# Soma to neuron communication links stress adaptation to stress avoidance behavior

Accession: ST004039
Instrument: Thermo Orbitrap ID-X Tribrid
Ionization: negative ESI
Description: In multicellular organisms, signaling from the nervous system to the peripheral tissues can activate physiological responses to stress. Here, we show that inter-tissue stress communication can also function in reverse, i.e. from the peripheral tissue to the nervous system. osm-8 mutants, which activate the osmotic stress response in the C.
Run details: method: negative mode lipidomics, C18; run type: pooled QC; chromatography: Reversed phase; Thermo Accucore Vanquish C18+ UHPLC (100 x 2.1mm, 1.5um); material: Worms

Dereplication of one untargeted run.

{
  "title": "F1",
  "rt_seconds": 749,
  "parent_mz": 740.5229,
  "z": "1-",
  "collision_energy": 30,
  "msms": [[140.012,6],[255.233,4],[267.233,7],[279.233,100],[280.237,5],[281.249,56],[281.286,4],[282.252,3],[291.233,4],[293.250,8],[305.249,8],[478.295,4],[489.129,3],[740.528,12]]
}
[M-H]- of PE 18:1_18:2, C41H76NO8P (rule-based lipid annotation). Double-bond positions are not determined.

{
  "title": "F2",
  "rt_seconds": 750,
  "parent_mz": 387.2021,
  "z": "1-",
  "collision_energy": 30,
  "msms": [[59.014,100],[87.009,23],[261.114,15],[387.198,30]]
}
The ion is C19H31O8-. Estimated probability 0.91.

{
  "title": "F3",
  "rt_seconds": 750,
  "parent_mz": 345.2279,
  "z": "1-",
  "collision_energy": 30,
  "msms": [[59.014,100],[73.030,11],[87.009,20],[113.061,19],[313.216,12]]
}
The ion is C18H33O6-. Estimated probability 0.99.

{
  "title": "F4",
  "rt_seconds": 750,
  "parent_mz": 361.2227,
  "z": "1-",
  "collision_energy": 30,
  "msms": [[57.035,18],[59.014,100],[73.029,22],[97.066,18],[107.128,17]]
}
The ion is C18H33O7-. Estimated probability 0.98.

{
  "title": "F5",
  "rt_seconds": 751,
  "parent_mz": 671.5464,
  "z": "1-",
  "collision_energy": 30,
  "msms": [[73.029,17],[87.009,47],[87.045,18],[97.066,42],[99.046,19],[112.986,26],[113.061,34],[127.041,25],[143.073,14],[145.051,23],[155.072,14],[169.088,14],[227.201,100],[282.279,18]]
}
Level 4: C39H75O8-.

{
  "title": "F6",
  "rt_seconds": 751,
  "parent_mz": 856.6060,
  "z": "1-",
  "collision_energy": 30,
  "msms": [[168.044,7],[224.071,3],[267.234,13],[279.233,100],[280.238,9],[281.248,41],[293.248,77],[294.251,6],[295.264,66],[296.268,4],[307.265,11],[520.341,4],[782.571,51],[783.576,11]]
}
[M+CH3COO]- of PC 37:3, C45H84NO8P (rule-based lipid annotation).

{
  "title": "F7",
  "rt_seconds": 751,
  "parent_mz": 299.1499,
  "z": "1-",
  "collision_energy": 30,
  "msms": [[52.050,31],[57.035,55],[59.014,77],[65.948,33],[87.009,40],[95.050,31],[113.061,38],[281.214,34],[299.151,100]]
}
The ion is C15H23O6-. Estimated probability 0.98.

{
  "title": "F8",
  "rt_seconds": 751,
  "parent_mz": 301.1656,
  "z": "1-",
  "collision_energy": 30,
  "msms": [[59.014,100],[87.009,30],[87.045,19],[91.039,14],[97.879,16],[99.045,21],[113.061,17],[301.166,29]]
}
The ion is C15H25O6-. Estimated probability 0.99.

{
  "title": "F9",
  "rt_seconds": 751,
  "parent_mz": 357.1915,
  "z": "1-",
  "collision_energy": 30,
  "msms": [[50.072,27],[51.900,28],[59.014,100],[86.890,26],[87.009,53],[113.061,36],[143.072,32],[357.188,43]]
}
The ion is C18H29O7-. Estimated probability 0.99.

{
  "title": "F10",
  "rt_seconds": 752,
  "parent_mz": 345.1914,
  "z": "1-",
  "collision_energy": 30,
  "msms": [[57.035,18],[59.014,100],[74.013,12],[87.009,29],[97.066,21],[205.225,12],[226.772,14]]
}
The ion is C17H29O7-. Estimated probability 0.96.

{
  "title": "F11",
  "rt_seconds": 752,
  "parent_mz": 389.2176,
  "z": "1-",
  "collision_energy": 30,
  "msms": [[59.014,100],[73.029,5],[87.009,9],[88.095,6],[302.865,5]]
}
The ion is C19H33O8-. Estimated probability 0.99.

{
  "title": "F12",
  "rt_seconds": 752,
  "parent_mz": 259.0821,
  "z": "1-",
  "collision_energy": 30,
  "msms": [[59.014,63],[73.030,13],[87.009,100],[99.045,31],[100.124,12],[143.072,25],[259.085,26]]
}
The ion is C11H15O7-. Estimated probability 0.99.

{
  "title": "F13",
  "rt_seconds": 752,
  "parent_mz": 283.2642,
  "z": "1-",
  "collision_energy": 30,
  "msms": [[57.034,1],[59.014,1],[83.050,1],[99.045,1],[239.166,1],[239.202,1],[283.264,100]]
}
The ion is C18H35O2-. May be an in-source fragment. Estimated probability 1.00.

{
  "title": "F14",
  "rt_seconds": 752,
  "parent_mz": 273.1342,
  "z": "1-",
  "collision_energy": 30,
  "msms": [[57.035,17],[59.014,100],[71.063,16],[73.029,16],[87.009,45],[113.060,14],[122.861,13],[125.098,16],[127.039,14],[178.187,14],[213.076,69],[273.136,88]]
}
The ion is C13H21O6-. Estimated probability 1.00.

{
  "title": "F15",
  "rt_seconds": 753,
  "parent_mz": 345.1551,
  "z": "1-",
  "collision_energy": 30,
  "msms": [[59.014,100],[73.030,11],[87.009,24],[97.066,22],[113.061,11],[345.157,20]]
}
The ion is C16H25O8-. Estimated probability 0.98.

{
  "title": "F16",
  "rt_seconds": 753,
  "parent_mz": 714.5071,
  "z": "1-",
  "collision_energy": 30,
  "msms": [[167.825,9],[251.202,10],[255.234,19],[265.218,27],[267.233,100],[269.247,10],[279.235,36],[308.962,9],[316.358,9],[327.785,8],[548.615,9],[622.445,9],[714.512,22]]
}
C39H73NO8P-; most likely C39H74NO8P as [M-H]-. No structure assigned. Estimated probability 0.95.

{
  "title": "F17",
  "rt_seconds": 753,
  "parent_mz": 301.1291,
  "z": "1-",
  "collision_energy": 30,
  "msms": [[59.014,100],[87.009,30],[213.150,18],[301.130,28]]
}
The ion is C14H21O7-. Estimated probability 0.95.

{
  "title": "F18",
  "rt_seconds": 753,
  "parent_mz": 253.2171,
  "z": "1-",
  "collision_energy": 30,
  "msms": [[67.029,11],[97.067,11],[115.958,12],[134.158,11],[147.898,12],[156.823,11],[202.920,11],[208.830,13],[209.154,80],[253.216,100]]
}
The ion is C16H29O2-. May be an in-source fragment. Estimated probability 0.96.

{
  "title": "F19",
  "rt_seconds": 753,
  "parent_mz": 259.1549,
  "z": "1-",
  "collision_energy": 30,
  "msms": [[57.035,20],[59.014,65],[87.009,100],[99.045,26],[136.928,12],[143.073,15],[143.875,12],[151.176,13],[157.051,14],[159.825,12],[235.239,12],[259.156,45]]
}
The ion is C13H23O5-. Estimated probability 1.00.

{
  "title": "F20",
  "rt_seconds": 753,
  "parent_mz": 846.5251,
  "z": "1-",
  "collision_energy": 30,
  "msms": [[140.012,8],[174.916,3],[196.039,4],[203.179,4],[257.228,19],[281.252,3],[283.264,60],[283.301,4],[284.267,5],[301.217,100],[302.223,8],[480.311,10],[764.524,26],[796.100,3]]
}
Unassigned.

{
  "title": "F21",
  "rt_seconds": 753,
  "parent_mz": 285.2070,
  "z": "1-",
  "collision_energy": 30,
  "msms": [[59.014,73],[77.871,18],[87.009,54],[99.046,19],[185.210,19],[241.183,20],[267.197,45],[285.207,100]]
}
The ion is C16H29O4-. Estimated probability 0.99.

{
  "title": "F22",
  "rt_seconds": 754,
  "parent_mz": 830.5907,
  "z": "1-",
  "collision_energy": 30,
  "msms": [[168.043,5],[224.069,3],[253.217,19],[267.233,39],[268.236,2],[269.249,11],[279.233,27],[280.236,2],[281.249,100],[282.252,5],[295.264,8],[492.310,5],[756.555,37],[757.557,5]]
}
[M+CH3COO]- of PC 17:1_18:1, C43H82NO8P (rule-based lipid annotation). Double-bond positions are not determined.

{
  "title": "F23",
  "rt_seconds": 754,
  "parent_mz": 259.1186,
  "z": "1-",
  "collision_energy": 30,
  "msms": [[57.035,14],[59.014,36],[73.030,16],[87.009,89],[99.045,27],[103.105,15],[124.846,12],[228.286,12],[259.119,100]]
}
The ion is C12H19O6-. Estimated probability 1.00.

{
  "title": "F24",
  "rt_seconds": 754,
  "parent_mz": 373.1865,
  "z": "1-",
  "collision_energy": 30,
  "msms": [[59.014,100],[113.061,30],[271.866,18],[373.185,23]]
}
The ion is C18H29O8-. Estimated probability 0.93.

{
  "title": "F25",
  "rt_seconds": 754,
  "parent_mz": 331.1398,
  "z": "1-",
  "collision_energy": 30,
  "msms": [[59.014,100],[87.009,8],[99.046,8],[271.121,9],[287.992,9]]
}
The ion is C15H23O8-. Estimated probability 0.99.

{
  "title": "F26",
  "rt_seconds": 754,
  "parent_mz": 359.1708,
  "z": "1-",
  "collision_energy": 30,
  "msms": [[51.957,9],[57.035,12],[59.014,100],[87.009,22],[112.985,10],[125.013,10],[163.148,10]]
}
The ion is C17H27O8-. Estimated probability 0.99.

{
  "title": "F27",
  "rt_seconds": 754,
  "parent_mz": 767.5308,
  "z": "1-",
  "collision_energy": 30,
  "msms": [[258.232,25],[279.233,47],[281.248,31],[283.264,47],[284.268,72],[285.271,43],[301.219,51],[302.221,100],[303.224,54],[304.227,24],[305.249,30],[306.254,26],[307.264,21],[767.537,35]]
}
No annotation.

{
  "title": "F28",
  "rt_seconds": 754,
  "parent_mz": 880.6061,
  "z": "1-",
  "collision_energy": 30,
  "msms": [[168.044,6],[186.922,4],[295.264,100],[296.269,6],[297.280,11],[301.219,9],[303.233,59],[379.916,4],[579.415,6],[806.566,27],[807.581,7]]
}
Head-group and chain ions give phosphatidylcholine: PC 19:1_20:4, C47H84NO8P, [M+CH3COO]-.

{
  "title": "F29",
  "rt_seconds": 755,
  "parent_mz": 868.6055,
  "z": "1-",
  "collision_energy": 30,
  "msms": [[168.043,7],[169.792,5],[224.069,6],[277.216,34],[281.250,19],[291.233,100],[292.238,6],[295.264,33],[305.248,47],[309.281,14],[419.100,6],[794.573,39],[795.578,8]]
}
[M+CH3COO]- of PC 38:4, C46H84NO8P (rule-based lipid annotation).

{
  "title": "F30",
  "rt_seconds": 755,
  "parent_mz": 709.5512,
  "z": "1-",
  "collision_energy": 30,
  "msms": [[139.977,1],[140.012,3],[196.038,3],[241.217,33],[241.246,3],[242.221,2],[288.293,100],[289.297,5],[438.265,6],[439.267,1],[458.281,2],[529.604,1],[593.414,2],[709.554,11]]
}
No confident match or formula.

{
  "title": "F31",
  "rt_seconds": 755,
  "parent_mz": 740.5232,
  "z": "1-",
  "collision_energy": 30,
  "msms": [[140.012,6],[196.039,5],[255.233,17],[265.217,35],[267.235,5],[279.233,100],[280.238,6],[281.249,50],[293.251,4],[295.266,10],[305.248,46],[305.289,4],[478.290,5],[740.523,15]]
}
Level 3: PE 36:3 | C41H76NO8P | [M-H]-.

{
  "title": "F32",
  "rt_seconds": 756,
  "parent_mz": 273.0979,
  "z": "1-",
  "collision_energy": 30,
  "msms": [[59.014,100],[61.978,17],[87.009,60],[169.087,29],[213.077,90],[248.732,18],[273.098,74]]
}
The ion is C12H17O7-. Estimated probability 0.99.

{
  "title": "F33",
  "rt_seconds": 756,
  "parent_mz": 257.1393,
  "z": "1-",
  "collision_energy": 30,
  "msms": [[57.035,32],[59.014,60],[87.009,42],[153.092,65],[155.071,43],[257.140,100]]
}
The ion is C13H21O5-. Estimated probability 0.98.
